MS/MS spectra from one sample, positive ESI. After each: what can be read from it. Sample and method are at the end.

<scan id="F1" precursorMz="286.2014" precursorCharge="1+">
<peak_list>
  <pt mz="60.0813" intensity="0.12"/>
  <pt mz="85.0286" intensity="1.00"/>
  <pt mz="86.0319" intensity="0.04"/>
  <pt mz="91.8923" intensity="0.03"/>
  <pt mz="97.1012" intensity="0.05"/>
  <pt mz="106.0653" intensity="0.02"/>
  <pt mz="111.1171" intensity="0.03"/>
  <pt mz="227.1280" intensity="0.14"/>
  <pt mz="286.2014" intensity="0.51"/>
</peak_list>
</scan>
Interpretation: Level 3: CAR 8:1 | C15H27NO4 | [M+H]+. Observed at 172 s.
Annotated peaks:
  60.0813 = C3H10N+
  85.0286 = C4H5O2+
  97.1012 = C7H13+
  227.1280 = C12H19O4+
  286.2014 = C15H28NO4+ (precursor)

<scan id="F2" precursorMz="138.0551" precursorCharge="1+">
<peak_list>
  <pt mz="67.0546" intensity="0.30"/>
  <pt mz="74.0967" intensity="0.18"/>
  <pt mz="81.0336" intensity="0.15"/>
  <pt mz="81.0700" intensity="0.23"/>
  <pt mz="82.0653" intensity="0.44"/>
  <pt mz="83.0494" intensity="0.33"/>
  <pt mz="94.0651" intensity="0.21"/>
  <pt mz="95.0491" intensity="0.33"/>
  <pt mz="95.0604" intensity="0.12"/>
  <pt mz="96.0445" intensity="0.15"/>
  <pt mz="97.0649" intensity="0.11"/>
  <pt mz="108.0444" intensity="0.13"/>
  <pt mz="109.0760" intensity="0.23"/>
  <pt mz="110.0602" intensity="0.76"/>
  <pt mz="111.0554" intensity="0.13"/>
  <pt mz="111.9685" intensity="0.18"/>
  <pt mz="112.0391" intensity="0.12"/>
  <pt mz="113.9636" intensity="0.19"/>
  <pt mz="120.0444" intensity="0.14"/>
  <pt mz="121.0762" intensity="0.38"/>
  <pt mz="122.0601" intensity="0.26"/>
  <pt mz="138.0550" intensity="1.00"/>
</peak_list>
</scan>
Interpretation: Composition C7H8NO2+; not identified further. Estimated probability 0.99. Observed at 186 s.
Annotated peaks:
  67.0546 = C5H7+
  81.0336 = C5H5O+
  82.0653 = C5H8N+
  83.0494 = C5H7O+
  94.0651 = C6H8N+
  95.0491 = C6H7O+
  96.0445 = C5H6NO+
  108.0444 = C6H6NO+
  110.0602 = C6H8NO+
  112.0391 = C5H6NO2+
  120.0444 = C7H6NO+
  138.0550 = C7H8NO2+ (precursor)

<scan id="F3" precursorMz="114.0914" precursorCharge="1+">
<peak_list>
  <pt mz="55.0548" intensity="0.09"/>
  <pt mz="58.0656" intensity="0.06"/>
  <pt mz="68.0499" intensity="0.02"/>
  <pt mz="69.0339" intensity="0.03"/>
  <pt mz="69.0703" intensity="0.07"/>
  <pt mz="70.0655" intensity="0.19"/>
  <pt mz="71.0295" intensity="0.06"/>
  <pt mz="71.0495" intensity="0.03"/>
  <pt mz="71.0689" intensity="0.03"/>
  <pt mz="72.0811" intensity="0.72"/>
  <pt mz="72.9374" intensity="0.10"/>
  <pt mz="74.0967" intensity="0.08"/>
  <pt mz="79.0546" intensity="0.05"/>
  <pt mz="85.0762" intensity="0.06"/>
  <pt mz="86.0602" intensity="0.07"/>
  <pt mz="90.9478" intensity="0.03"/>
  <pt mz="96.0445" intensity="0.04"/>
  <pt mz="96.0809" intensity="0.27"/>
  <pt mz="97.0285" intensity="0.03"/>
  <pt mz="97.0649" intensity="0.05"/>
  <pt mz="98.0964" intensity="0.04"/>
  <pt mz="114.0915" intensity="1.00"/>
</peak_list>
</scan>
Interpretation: Composition C6H12NO+; not identified further. Estimated probability 1.00. Observed at 171 s.
Annotated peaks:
  55.0548 = C4H7+
  58.0656 = C3H8N+
  69.0339 = C4H5O+
  69.0703 = C5H9+
  70.0655 = C4H8N+
  72.0811 = C4H10N+
  79.0546 = C6H7+
  86.0602 = C4H8NO+
  96.0809 = C6H10N+
  97.0649 = C6H9O+
  114.0915 = C6H12NO+ (precursor)

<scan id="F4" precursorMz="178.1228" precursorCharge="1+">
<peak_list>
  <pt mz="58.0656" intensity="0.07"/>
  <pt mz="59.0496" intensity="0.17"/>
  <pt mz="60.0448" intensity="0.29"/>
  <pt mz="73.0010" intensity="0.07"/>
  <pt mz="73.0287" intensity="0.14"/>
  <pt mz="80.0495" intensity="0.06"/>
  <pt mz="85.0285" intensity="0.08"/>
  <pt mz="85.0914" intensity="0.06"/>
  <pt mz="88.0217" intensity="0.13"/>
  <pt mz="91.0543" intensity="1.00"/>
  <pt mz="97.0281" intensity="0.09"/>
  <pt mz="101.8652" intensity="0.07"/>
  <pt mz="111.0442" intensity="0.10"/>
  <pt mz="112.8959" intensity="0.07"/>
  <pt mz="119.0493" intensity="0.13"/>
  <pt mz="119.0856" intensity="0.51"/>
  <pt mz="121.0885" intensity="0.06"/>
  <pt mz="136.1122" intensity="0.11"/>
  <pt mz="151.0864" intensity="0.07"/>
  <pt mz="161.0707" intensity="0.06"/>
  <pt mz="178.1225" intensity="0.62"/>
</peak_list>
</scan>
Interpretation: C11H16NO+; most likely C11H15NO as [M+H]+. No structure assigned. Class: Benzene and substituted derivatives. Estimated probability 0.97. Observed at 177 s.
Annotated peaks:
  58.0656 = C3H8N+
  59.0496 = C3H7O+
  60.0448 = C2H6NO+
  80.0495 = C5H6N+
  91.0543 = C7H7+
  119.0493 = C8H7O+
  119.0856 = C9H11+
  136.1122 = C9H14N+
  178.1225 = C11H16NO+ (precursor)
Candidates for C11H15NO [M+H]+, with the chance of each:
  CC(=O)NC(C)Cc1ccccc1: 0.29
  something else: 0.71

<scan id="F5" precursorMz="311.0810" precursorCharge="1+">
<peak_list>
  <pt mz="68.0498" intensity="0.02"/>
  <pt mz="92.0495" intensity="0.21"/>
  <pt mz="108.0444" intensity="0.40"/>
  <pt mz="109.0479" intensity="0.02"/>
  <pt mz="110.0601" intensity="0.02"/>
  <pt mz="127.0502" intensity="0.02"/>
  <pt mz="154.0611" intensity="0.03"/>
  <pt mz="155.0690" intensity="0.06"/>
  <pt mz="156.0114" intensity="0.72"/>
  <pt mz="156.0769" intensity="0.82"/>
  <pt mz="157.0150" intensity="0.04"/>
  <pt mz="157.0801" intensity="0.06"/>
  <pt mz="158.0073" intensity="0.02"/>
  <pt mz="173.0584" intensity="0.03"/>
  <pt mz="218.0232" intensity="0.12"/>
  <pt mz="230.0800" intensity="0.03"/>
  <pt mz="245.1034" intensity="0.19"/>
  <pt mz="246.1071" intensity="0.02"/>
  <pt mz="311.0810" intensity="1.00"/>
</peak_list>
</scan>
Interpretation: C12H14N4O4S, seen as [M+H]+. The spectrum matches Sulfadimethoxine, c1(NS(=O)(=O)c2ccc(N)cc2)cc(OC)nc(OC)n1 (MSI level 2). Ambiguous: Sulfadoxine (COc1ncnc(NS(=O)(=O)c2ccc(N)cc2)c1OC) fits too. Compound class: Benzene and substituted derivatives. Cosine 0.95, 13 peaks. Observed at 189 s.
Annotated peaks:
  92.0495 = C6H6N+
  108.0444 = C6H6NO+
  110.0601 = C6H8NO+
  127.0502 = C5H7N2O2+
  154.0611 = C6H8N3O2+
  156.0114 = C6H6NO2S+
  156.0769 = C6H10N3O2+
  218.0232 = C6H8N3O4S+
  245.1034 = C12H13N4O2+
  311.0810 = C12H15N4O4S+ (precursor)

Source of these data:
Source: Homo sapiens
Acquired on: Q Exactive
Sample: material: human milk
Repository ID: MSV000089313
